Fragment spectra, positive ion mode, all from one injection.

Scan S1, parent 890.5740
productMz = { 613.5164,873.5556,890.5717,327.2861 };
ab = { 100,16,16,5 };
[M+NH4]+ of PI 37:4, C46H81O13P (rule-based lipid annotation). Retention 5.6 min.
Peak assignments: m/z 890.5717 C46H85NO13P+ (precursor) | m/z 873.5556 C46H82O13P+

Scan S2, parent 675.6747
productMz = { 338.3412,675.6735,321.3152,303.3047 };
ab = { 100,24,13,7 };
Ion formula C44H87N2O2+; adduct and structure open. Class: Fatty Acyls. Retention 4.6 min.
Peak assignments: m/z 675.6735 C44H87N2O2+ (precursor) | m/z 338.3412 C22H44NO+ | m/z 321.3152 C22H41O+ | m/z 303.3047 C22H39+

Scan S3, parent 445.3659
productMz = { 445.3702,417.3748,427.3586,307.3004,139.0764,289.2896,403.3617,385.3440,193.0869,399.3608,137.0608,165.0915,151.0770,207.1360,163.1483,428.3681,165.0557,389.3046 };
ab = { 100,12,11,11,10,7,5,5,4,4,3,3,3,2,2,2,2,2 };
Ion formula C29H49O3+; adduct and structure open. Retention 6.1 min.
Chance of each structure for C29H48O3 [M+H]+: CC(=CCC1=C(C)C(=O)C2(C)OC2(C)C1=O)CCCC(C)CCCC(C)CCCC(C)C (6%) | Cc1c(C)c2c(c(C=O)c1O)CCC(C)(CCCC(C)CCCC(C)CCCC(C)C)O2 (4%) | other (90%)
Peak assignments: m/z 445.3702 C29H49O3+ (precursor) | m/z 428.3681 C29H48O2+• | m/z 427.3586 C29H47O2+ | m/z 417.3748 C28H49O2+ | m/z 399.3608 C28H47O+ | m/z 389.3046 C25H41O3+ | m/z 307.3004 C21H39O+ | m/z 289.2896 C21H37+ | m/z 193.0869 C11H13O3+ | m/z 165.0915 C10H13O2+ | m/z 165.0557 C9H9O3+ | m/z 163.1483 C12H19+ | m/z 139.0764 C8H11O2+ | m/z 137.0608 C8H9O2+

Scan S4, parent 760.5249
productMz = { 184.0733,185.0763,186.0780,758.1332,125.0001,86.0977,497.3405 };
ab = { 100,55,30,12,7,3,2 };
Lipid: PC O-36:8 (C44H74NO7P, [M+H]+). Retention 6.4 min.
Peak assignments: m/z 184.0733 C5H15NO4P+ | m/z 125.0001 C2H6O4P+

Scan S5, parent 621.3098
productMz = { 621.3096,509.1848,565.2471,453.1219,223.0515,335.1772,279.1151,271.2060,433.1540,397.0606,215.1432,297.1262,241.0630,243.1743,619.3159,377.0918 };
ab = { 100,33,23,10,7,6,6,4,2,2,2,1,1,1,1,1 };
C33H51O7P2+; most likely C33H50O7P2 as [M+H]+. No structure assigned. Class: Benzene and substituted derivatives. Retention 5.0 min.
Chance of each structure for C33H50O7P2 [M+H]+: CC(C)(C)c1ccc(OP2OCC3(CO2)COP(=O)(Oc2ccc(C(C)(C)C)cc2C(C)(C)C)OC3)c(C(C)(C)C)c1 (30%) | CC(C)(C)c1ccc(OP2(=O)OCC3(CO2)COP(=O)(c2ccc(C(C)(C)C)cc2C(C)(C)C)OC3)c(C(C)(C)C)c1 (in silico) (4%) | other (66%)
Peak assignments: m/z 621.3096 C33H51O7P2+ (precursor) | m/z 565.2471 C29H43O7P2+ | m/z 509.1848 C25H35O7P2+ | m/z 453.1219 C21H27O7P2+ | m/z 433.1540 C19H31O7P2+ | m/z 397.0606 C17H19O7P2+ | m/z 279.1151 C15H20O3P+ | m/z 271.2060 C19H27O+ | m/z 215.1432 C15H19O+

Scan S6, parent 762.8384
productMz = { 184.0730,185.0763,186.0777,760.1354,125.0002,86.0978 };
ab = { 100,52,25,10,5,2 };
Unknown. Retention 6.8 min.

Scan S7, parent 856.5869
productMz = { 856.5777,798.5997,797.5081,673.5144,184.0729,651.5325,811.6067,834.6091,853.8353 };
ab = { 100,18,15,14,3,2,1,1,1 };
No annotation. Retention 6.9 min.

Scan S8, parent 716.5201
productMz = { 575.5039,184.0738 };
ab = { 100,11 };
Ion formula C39H75NO8P+; adduct and structure open. Class: Glycerophospholipids. Retention 6.5 min.
Peak assignments: m/z 575.5039 C37H67O4+ | m/z 184.0738 C5H15NO4P+

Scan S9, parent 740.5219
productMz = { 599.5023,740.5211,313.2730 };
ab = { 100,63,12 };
Ion formula C41H75NO8P+; adduct and structure open. Class: Glycerophospholipids. Retention 6.5 min.
Peak assignments: m/z 740.5211 C41H75NO8P+ (precursor) | m/z 599.5023 C39H67O4+ | m/z 313.2730 C19H37O3+

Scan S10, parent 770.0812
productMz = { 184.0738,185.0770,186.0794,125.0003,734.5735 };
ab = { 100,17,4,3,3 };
No annotation. Retention 6.7 min.

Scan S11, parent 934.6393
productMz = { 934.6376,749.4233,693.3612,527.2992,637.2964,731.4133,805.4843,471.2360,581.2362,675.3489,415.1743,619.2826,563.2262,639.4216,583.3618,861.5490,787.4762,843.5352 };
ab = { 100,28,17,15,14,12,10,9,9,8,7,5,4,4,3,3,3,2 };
Not annotated. Retention 5.3 min.

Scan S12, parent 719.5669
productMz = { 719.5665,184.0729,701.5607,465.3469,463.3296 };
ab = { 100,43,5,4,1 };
C39H80N2O7P+; most likely C39H79N2O7P as [M+H]+. No structure assigned. Retention 4.9 min.
Peak assignments: m/z 719.5665 C39H80N2O7P+ (precursor) | m/z 701.5607 C39H78N2O6P+ | m/z 465.3469 C23H50N2O5P+ | m/z 184.0729 C5H15NO4P+

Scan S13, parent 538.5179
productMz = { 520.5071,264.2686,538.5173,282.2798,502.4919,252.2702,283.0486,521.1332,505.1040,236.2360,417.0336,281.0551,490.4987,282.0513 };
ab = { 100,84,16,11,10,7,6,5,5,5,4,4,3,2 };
Fragments are those of a ceramide. Mass fits Cer 18:1;O2/16:0, C34H67NO3, as [M+H]+. Retention 6.9 min.
Peak assignments: m/z 538.5173 C34H68NO3+ (precursor) | m/z 520.5071 C34H66NO2+ | m/z 282.2798 C18H36NO+ | m/z 264.2686 C18H34N+ | m/z 252.2702 C17H34N+

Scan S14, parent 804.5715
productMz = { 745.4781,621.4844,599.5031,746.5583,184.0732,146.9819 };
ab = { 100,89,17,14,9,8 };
Not annotated. Retention 6.1 min.

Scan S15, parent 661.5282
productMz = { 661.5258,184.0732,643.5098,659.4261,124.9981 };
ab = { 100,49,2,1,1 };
Lipid: SM 31:1;O2 (C36H73N2O6P, [M+H]+). Retention 4.8 min.
Peak assignments: m/z 661.5258 C36H74N2O6P+ (precursor) | m/z 184.0732 C5H15NO4P+

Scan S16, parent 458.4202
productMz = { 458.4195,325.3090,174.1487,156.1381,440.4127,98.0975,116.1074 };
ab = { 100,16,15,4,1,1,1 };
C27H56NO4+; most likely C27H55NO4 as [M+H]+. No structure assigned. Class: Fatty Acyls. Retention 5.1 min.
Chance of each structure for C27H55NO4 [M+H]+: CCCCCCCCCCCCCCCCCC(=O)OC(C)CN(CC(C)O)CC(C)O (in silico) (10%) | other (90%)
Peak assignments: m/z 458.4195 C27H56NO4+ (precursor) | m/z 440.4127 C27H54NO3+ | m/z 325.3090 C21H41O2+ | m/z 174.1487 C9H20NO2+ | m/z 156.1381 C9H18NO+ | m/z 98.0975 C6H12N+

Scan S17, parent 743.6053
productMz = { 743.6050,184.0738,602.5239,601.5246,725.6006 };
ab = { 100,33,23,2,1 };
Fragments are those of a sphingomyelin. Mass fits SM 37:2;O2, C42H83N2O6P, as [M+H]+. Retention 6.5 min.
Peak assignments: m/z 743.6050 C42H84N2O6P+ (precursor) | m/z 184.0738 C5H15NO4P+

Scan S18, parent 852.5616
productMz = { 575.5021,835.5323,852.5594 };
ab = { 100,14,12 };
C43H83NO13P+; most likely C43H79O13P as [M+NH4]+. No structure assigned. Class: Glycerophospholipids. Retention 5.3 min.
Peak assignments: m/z 852.5594 C43H83NO13P+ (precursor) | m/z 835.5323 C43H80O13P+ | m/z 575.5021 C37H67O4+

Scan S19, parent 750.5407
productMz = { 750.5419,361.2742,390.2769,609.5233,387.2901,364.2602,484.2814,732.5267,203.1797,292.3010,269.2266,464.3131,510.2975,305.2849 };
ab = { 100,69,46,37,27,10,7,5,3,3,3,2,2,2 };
C43H77NO7P+; most likely C43H76NO7P as [M+H]+. No structure assigned. Class: Glycerophospholipids. Retention 6.8 min.
Peak assignments: m/z 750.5419 C43H77NO7P+ (precursor) | m/z 484.2814 C25H43NO6P+ | m/z 390.2769 C20H41NO4P+ | m/z 387.2901 C25H39O3+ | m/z 364.2602 C18H39NO4P+ | m/z 361.2742 C23H37O3+ | m/z 292.3010 C20H38N+ | m/z 203.1797 C15H23+

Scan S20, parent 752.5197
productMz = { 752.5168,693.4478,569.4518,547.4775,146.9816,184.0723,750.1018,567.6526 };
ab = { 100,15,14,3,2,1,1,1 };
C40H76NNaO8P+; most likely C40H76NO8P as [M+Na]+. No structure assigned. Class: Glycerophospholipids. Retention 5.8 min.
Peak assignments: m/z 752.5168 C40H76NNaO8P+ (precursor) | m/z 693.4478 C37H67NaO8P+ | m/z 547.4775 C38H61NO+• | m/z 146.9816 C2H5NaO4P+

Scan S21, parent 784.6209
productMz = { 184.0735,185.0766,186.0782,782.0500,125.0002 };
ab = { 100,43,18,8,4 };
Ion formula C45H87NO7P+; adduct and structure open. Class: Glycerophospholipids. Retention 6.4 min.
Peak assignments: m/z 184.0735 C5H15NO4P+ | m/z 125.0002 C2H6O4P+

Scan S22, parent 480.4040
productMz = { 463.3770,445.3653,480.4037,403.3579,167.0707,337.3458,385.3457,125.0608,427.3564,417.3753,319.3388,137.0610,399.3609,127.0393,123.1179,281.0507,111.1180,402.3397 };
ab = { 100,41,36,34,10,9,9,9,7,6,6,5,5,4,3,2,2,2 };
C29H54NO4+; most likely C29H50O4 as [M+NH4]+. No structure assigned. Retention 5.0 min.
Chance of each structure for C29H50O4 [M+NH4]+: Alpha-Tocospiro A, CC(=O)C1(O)C(C)=C(C)C(=O)C12CCC(C)(CCCC(C)CCCC(C)CCCC(C)C)O2 (11%) | CC(=O)C12OC(C)(CCCC(C)CCCC(C)CCCC(C)C)CCC1(O)C(=O)C(C)=C2C (7%) | other (82%)
Peak assignments: m/z 480.4037 C29H54NO4+ (precursor) | m/z 463.3770 C29H51O4+ | m/z 427.3564 C29H47O2+ | m/z 417.3753 C28H49O2+ | m/z 403.3579 C27H47O2+ | m/z 399.3609 C28H47O+ | m/z 385.3457 C27H45O+ | m/z 337.3458 C23H45O+ | m/z 319.3388 C23H43+ | m/z 167.0707 C9H11O3+ | m/z 137.0610 C8H9O2+ | m/z 125.0608 C7H9O2+

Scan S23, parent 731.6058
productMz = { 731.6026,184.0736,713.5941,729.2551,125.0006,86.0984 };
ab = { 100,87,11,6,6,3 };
[M+H]+ of SM 36:1;O2, C41H83N2O6P (rule-based lipid annotation). Retention 6.6 min.
Peak assignments: m/z 731.6026 C41H84N2O6P+ (precursor) | m/z 713.5941 C41H82N2O5P+ | m/z 184.0736 C5H15NO4P+ | m/z 125.0006 C2H6O4P+

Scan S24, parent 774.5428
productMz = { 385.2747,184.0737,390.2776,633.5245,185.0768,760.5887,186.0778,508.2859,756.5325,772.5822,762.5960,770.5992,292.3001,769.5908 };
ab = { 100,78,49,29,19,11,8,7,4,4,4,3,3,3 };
Ion formula C45H77NO7P+; adduct and structure open. Class: Glycerophospholipids. Retention 6.8 min.
Peak assignments: m/z 756.5325 C45H75NO6P+ | m/z 633.5245 C43H69O3+ | m/z 508.2859 C27H43NO6P+ | m/z 184.0737 C5H15NO4P+

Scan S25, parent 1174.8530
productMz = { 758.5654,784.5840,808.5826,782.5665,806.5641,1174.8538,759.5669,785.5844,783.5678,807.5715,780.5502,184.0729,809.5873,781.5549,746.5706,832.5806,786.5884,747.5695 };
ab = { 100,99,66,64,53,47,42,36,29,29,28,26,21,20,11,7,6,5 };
No confident match or formula. Retention 6.5 min.

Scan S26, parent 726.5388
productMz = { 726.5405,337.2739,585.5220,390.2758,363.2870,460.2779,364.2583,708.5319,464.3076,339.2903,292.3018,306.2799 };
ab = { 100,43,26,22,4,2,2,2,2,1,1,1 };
[M+H]+ of PE O-36:4, C41H76NO7P. Retention 6.9 min.
Peak assignments: m/z 726.5405 C41H77NO7P+ (precursor) | m/z 708.5319 C41H75NO6P+ | m/z 585.5220 C39H69O3+ | m/z 390.2758 C20H41NO4P+ | m/z 337.2739 C21H37O3+

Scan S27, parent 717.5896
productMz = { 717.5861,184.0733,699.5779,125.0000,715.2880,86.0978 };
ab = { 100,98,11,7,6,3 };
Level 3: SM 35:1;O2 | C40H81N2O6P | [M+H]+. Only the total of carbons and double bonds is known. Retention 6.2 min.
Peak assignments: m/z 717.5861 C40H82N2O6P+ (precursor) | m/z 699.5779 C40H80N2O5P+ | m/z 184.0733 C5H15NO4P+ | m/z 125.0000 C2H6O4P+

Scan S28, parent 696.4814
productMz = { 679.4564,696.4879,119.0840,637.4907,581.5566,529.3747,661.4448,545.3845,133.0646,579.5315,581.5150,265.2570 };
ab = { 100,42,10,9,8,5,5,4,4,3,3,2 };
C40H67NNaO7+ fits the precursor and fragments; [M+Na]+ of C40H67NO7. Structure not assigned. Retention 5.6 min.
Peak assignments: m/z 696.4879 C40H67NNaO7+ (precursor) | m/z 679.4564 C40H64NaO7+

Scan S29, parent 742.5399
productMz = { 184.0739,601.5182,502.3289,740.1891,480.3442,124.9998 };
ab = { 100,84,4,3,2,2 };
Ion formula C41H77NO8P+; adduct and structure open. Class: Glycerophospholipids. Retention 6.6 min.
Peak assignments: m/z 601.5182 C39H69O4+ | m/z 502.3289 C26H49NO6P+ | m/z 184.0739 C5H15NO4P+

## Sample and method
Organism: Homo sapiens
Method: positive mode QTOF
Material: fasted plasma
Clinical group: bipolar disorder (type I)
Data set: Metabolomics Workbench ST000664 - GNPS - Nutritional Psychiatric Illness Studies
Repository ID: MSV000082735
